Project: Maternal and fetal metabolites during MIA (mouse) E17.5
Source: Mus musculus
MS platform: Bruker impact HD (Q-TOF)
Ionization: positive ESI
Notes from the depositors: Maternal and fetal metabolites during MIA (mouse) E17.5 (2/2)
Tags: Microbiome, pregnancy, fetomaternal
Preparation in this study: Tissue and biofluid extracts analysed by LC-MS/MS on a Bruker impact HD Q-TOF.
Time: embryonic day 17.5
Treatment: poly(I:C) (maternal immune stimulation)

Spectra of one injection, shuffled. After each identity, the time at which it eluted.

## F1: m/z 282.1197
150.0779; 100 "C6H8N5+ loss of C5H8O4" / 151.0620; 67 "C6H7N4O+ loss of C5H9NO3" / 282.1176; 32 "precursor" / 220.1195; 11 "C10H14N5O+ loss of CH2O3" / 185.1490; 9 / 150.0252; 9 / 203.8705; 9 / 225.1853; 9 / 121.0755; 8 "C7H9N2+ loss of C4H7N3O4" / 240.0665; 8 / 193.9308; 8 / 211.9074; 8 / 253.0359; 8 / 149.1293; 7 / 152.0558; 7 "C5H6N5O+ loss of C6H10O3" / 162.9713; 7 / 238.1551; 6 / 246.8607; 6 / 141.1011; 6 / 227.9982; 6 / 265.2452; 5 / 276.0744; 5
Result: Ion formula C11H16N5O4+; adduct and structure open. Class: Purine nucleosides. Estimated probability 0.92. It comes off at 1.5 min.

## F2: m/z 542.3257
542.3209; 100 / 184.0733; 81 "C5H15NO4P+" / 507.4972; 64 / 498.4978; 59 / 185.0773; 19 / 274.1093; 14 "C15H16NO4+" / 519.0005; 14 / 124.9982; 13 / 508.0002; 13 / 340.9536; 12 / 441.9064; 11 / 539.0298; 10 / 256.2415; 10 / 499.0247; 10 / 529.1218; 9 / 289.1668; 9 / 492.5208; 9 / 86.0966; 9 "C5H12N+" / 246.9191; 9 / 339.9842; 9 / 443.9806; 9 / 507.4250; 9
Result: [M+H]+ of LPC 20:5, C28H48NO7P (rule-based lipid annotation). The chain is known only by its carbons and double bonds. It comes off at 3.5 min.

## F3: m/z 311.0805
311.0805; 100 "precursor" / 156.0761; 20 "C6H10N3O2+ loss of C6H5NO2S" / 156.0112; 13 "C6H6NO2S+ loss of C6H9N3O2" / 245.1042; 4 "C12H13N4O2+ loss of H2O2S" / 92.0497; 2 "C6H6N+" / 173.0565; 2 "C6H9N2O4+ loss of C6H6N2S" / 155.0688; 2 / 218.0227; 2 "C6H8N3O4S+ loss of C6H7N" / 141.0554; 2 "C7H9O3+ loss of C5H6N4OS" / 108.0435; 2 "C6H6NO+" / 230.0775; 2 / 157.0785; 1 / 236.0289; 1 / 157.0110; 1 / 154.0629; 1 / 155.9879; 1 / 291.2037; 1 / 129.0571; 1 / 309.1309; 1 / 308.9773; 1 / 247.1236; 1 / 109.0510; 1
Result: [M+H]+ of C12H14N4O4S: Sulfadimethoxine, COc1cc(NS(=O)(=O)c2ccc(N)cc2)nc(OC)n1, or an isomer much like it. Class: Benzene and substituted derivatives. Estimated probability 0.98. It comes off at 2.4 min.
Possible structures for C12H14N4O4S [M+H]+ (probability): 0.39 Sulfadimethoxine, COc1cc(NS(=O)(=O)c2ccc(N)cc2)nc(OC)n1; 0.09 sulphamoprine, COc1cc(OC)nc(NS(=O)(=O)c2ccc(N)cc2)n1; 0.05 Sulfadoxine, COc1ncnc(NS(=O)(=O)c2ccc(N)cc2)c1OC; 0.47 other

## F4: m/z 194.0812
76.0389; 100 "C2H6NO2+ loss of C8H6O" / 194.0829; 84 "precursor" / 91.0546; 47 "C7H7+ loss of C3H5NO3" / 176.0719; 5 "C10H10NO2+ loss of H2O" / 77.0394; 5 / 119.0494; 3 / 92.0582; 3 / 135.0477; 3 / 177.0730; 3 / 171.0394; 3 / 155.0381; 2
Result: [M+H]+ of C10H11NO3. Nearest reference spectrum Phenylacetylglycine, O=C(O)CNC(=O)Cc1ccccc1; the fit is partial, so an isomer is as likely. Compound class: Organic acids and derivatives > Carboxylic acids and derivatives. It comes off at 1.9 min.

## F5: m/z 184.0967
109.0641; 100 "C7H9O+ loss of C2H5NO2" / 184.0968; 54 "precursor" / 159.9686; 32 / 83.0848; 19 "C6H11+ loss of C3H3NO3" / 97.9690; 12 / 111.0807; 11 "C7H11O+ loss of C2H3NO2" / 177.9802; 11 / 141.9595; 10 / 110.0675; 7 / 131.9758; 7 / 113.9641; 5 / 137.0967; 5 / 122.0288; 5 / 165.0171; 5 / 121.0237; 4 / 161.9681; 4 / 165.0915; 3 / 81.0701; 3 / 137.1341; 3 / 151.0576; 3 / 162.0076; 3 / 115.0366; 3
Result: Ion formula C9H14NO3+; adduct and structure open. Class: Carboxylic acids and derivatives. Estimated probability 0.99. It comes off at 2.0 min.

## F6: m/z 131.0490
131.0500; 100 "precursor" / 103.0540; 53 "C8H7+ loss of CO" / 120.0276; 9 / 128.0252; 8 / 107.9774; 7 / 116.9863; 7 / 77.0363; 6 / 113.9627; 5 / 104.0570; 5 / 102.8960; 4
Result: Likely formula C9H6O ([M+H]+, ion C9H7O+). Estimated probability 0.95. It comes off at 2.2 min.
Possible structures for C9H8O2 [M+H-H2O]+ (probability): 0.15 Cinnamic acid, O=C(O)C=Cc1ccccc1; 0.85 other

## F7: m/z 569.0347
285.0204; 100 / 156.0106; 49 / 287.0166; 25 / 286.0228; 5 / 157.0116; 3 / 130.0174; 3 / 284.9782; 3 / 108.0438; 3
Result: Ion formula C20H19Cl2N8O4S2+; adduct and structure open. Class: Benzene and substituted derivatives. Estimated probability 0.99. It comes off at 2.1 min.

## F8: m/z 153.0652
153.0655; 100 "precursor" / 136.0397; 22 "C7H6NO2+ loss of NH3" / 85.0296; 11 "C4H5O2+ loss of C3H4N2" / 142.0245; 10 / 135.0027; 9 / 110.9731; 7
Result: Likely formula C7H8N2O2 ([M+H]+, ion C7H9N2O2+). Estimated probability 0.93. It comes off at 0.6 min.
Possible structures for C7H8N2O2 [M+H]+ (probability): 0.48 N1-Methyl-4-pyridone-3-carboxamide, Cn1ccc(=O)c(C(N)=O)c1; 0.05 2,5-dihydroxybenzenecarboximidamide, N=C(N)c1cc(O)ccc1O; 0.47 other

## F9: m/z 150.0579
150.0579; 100 "precursor" / 104.0523; 40 "C4H10NS+ loss of CH2O2" / 133.0319; 40 "C5H9O2S+ loss of NH3" / 102.0544; 8 "C4H8NO2+ loss of CH4S" / 134.0341; 3 / 105.0581; 2 / 87.0253; 1
Result: C5H11NO2S, seen as [M+H]+; assigned to Methionine, CSCCC(N)C(=O)O. Class: Carboxylic acids and derivatives. Estimated probability 0.91. It comes off at 0.3 min.
Possible structures for C5H11NO2S [M+H]+ (probability): 0.91 Methionine, CSCCC(N)C(=O)O; 0.09 other

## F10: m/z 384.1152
252.0720; 100 "C9H10N5O4+ loss of C5H8O4" / 384.1158; 89 "precursor" / 253.0731; 16 / 162.0767; 15 / 192.0481; 14 / 206.0682; 9 "C8H8N5O2+ loss of C6H10O6" / 136.0594; 8 "C4H10NO4+" / 188.0588; 8 / 220.1217; 7 / 234.0597; 6 "C8H12NO7+ loss of C6H6N4O" / 85.0263; 6 / 336.9977; 5 / 173.0929; 5 / 366.0875; 4 / 116.1375; 4 / 205.0960; 4 / 202.1002; 4 / 196.9866; 4 / 304.9395; 4 / 350.6668; 4 / 354.0405; 4 / 304.1722; 4
Result: Level 3: C14H17N5O8 | [M+H]+ | S-N6-succinyladenosine or isomer | c1nc(NC(CC(=O)O)C(=O)O)c2ncn(C3OC(CO)C(O)C3O)c2n1. Compound class: Nucleosides, nucleotides, and analogues / Purine nucleosides. It comes off at 1.5 min.

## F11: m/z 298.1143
166.0710; 100 / 167.0713; 36 / 221.0594; 22 / 145.9919; 10 / 181.1478; 9 / 209.1888; 9 / 121.0240; 8 "C2H5N2O4+ loss of C9H11N3O" / 292.8376; 8 / 261.0382; 7 / 125.0987; 7 / 157.1144; 7 / 219.2047; 7 / 81.0735; 7 / 84.9603; 7 / 257.2570; 7 / 159.9686; 6 / 239.2325; 6 / 268.9947; 5 / 277.1767; 5 / 149.0450; 5 / 219.0403; 5 "C10H7N2O4+ loss of CH9N3O" / 240.0454; 4
Result: Ion formula C11H16N5O5+; adduct and structure open. Class: Purine nucleosides. Estimated probability 0.95. It comes off at 1.4 min.

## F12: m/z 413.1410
281.0986; 100 "C10H13N6O4+ loss of C5H8O4" / 136.0618; 52 "C5H6N5+" / 162.0409; 41 / 282.1030; 10 / 413.1455; 8 "precursor" / 137.0641; 7 / 119.0332; 4 / 163.0471; 4 / 294.0823; 3 "C11H12N5O5+ loss of C4H9NO3" / 268.0959; 3
Result: Formula C15H20N6O8, ion [M+H]+. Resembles N6-Threonylcarbamoyladenosine (CC(O)C(NC(=O)Nc1ncnc2c1ncn2C1OC(CO)C(O)C1O)C(=O)O) but not peak for peak; possibly an isomer. Belongs to Purine nucleosides. It comes off at 1.7 min.

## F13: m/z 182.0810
182.0804; 100 "precursor" / 136.0757; 93 "C8H10NO+ loss of CH2O2" / 165.0545; 78 "C9H9O3+ loss of NH3" / 123.0437; 31 "C7H7O2+ loss of C2H5NO" / 147.0442; 15 "C9H7O2+ loss of H2O + NH3" / 119.0492; 14 "C8H7O+ loss of CH5NO2" / 159.9705; 12 / 137.0798; 8 / 166.0569; 7 / 113.9631; 5 / 177.9795; 5 / 148.0374; 4 / 137.0608; 4 / 131.9758; 3 / 124.0499; 3 / 141.9591; 3 / 95.0481; 2 "C6H7O+ loss of C3H5NO2" / 121.0554; 2
Result: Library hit: Tyrosine; C9H11NO3; [M+H]+; NC(Cc1ccc(O)cc1)C(=O)O. Isomers are not excluded. Compound class: Organic acids and derivatives / Carboxylic acids and derivatives. It comes off at 0.5 min.

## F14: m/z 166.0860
120.0805; 100 "C8H10N+ loss of CH2O2" / 166.0853; 85 "precursor" / 123.0436; 10 / 121.0838; 9 / 107.0487; 3 "C7H7O+ loss of C2H5NO" / 131.0489; 3 "C9H7O+ loss of H2O + NH3" / 147.0435; 3 / 149.0580; 3 / 119.0478; 2 / 162.0061; 2 / 103.0558; 2
Result: Putatively Phenylalanine (C9H11NO2, [M+H]+): O=C(O)C(N)Cc1ccccc1 A positional isomer or stereoisomer could give the same spectrum. Compound class: Organic acids and derivatives / Carboxylic acids and derivatives. It comes off at 0.4 min.

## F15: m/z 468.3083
468.3100; 100 "precursor" / 184.0732; 69 "C5H15NO4P+" / 104.1067; 11 "C5H14NO+" / 124.9986; 8 "C2H6O4P+" / 86.0957; 5 "C5H12N+" / 285.2319; 3 / 415.0782; 3 / 450.2930; 3 / 105.1074; 3 / 185.0751; 2 / 271.9617; 2 / 263.1678; 2 / 409.1632; 2 / 258.1198; 2 / 354.0962; 2 / 401.2378; 2 / 248.9653; 2 / 255.2093; 2 / 278.0595; 2 / 331.2174; 2 / 252.0488; 2 / 169.0229; 2
Result: lysophosphatidylcholine; LPC 14:0; C22H46NO7P; [M+H]+. It comes off at 3.4 min.

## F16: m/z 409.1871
205.0997; 100 "C16H13+" / 188.0712; 90 "C11H10NO2+" / 206.1039; 20 / 146.0606; 16 "C9H8NO+" / 205.0717; 16 "C9H9N4O2+" / 217.0765; 11 "C15H9N2+ loss of C7H16N2O4" / 132.0827; 10 / 159.0887; 9 / 190.0743; 8 / 406.4002; 8 / 111.9057; 8 / 166.0636; 8 / 206.0459; 8 "C10H8NO4+" / 235.1197; 8 "C11H15N4O2+ loss of C11H10O2" / 170.0588; 8 / 212.0531; 8 / 223.1212; 8 "C15H15N2+ loss of C7H10N2O4" / 407.1921; 8 / 246.9944; 7 / 281.0849; 7 / 347.1398; 7 "C21H19N2O3+ loss of CH6N2O" / 375.0199; 7
Result: Ion formula C22H25N4O4+; adduct and structure open. Estimated probability 1.00. It comes off at 1.6 min.

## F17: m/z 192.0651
192.0650; 100 "precursor" / 146.0600; 81 "C9H8NO+ loss of CH2O2" / 174.0551; 29 "C10H8NO2+ loss of H2O" / 150.0547; 23 "C8H8NO2+ loss of C2H2O" / 94.0644; 19 "C6H8N+ loss of C4H2O3" / 132.0443; 13 "C8H6NO+ loss of C2H4O2" / 164.0717; 6 "C9H10NO2+ loss of CO" / 147.0629; 6 / 175.0574; 5 / 104.0501; 4 "C7H6N+ loss of C3H4O3" / 99.0100; 4 / 128.0502; 3 / 117.0555; 2 / 118.0655; 2 / 151.0571; 2 / 150.0262; 2
Result: Likely formula C10H9NO3 ([M+H]+, ion C10H10NO3+). Estimated probability 0.87. It comes off at 2.2 min.

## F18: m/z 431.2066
133.0643; 100 "C9H9O+" / 297.1357; 45 / 119.0864; 20 "C9H11+" / 279.1219; 13 "C15H19O5+ loss of C9H12O2" / 415.2037; 9 / 151.0756; 8 "C9H11O2+" / 134.0684; 7 / 135.0800; 7 "C9H11O+" / 281.1413; 6 / 298.1235; 4 / 416.2131; 4 / 129.0559; 4 / 299.1425; 3 / 136.0862; 3 / 298.1432; 3 / 417.2237; 3 / 398.0050; 3 / 134.0462; 2 / 413.1943; 2 / 409.0065; 2
Result: Likely formula C24H30O7 ([M+H]+, ion C24H31O7+). Estimated probability 0.94. It comes off at 3.3 min.

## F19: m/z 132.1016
132.1017; 100 "precursor" / 86.0959; 85 "C5H12N+ loss of CH2O2" / 90.0548; 10 "C3H8NO2+ loss of C3H6" / 87.0988; 3
Result: Likely formula C6H13NO2 ([M+H]+, ion C6H14NO2+). Class: Carboxylic acids and derivatives. Estimated probability 0.97. It comes off at 0.3 min.
Possible structures for C6H13NO2 [M+H]+ (probability): 0.50 Leucine, CC(C)CC(N)C(=O)O; 0.06 Isoleucine, CCC(C)C(N)C(=O)O; 0.44 other
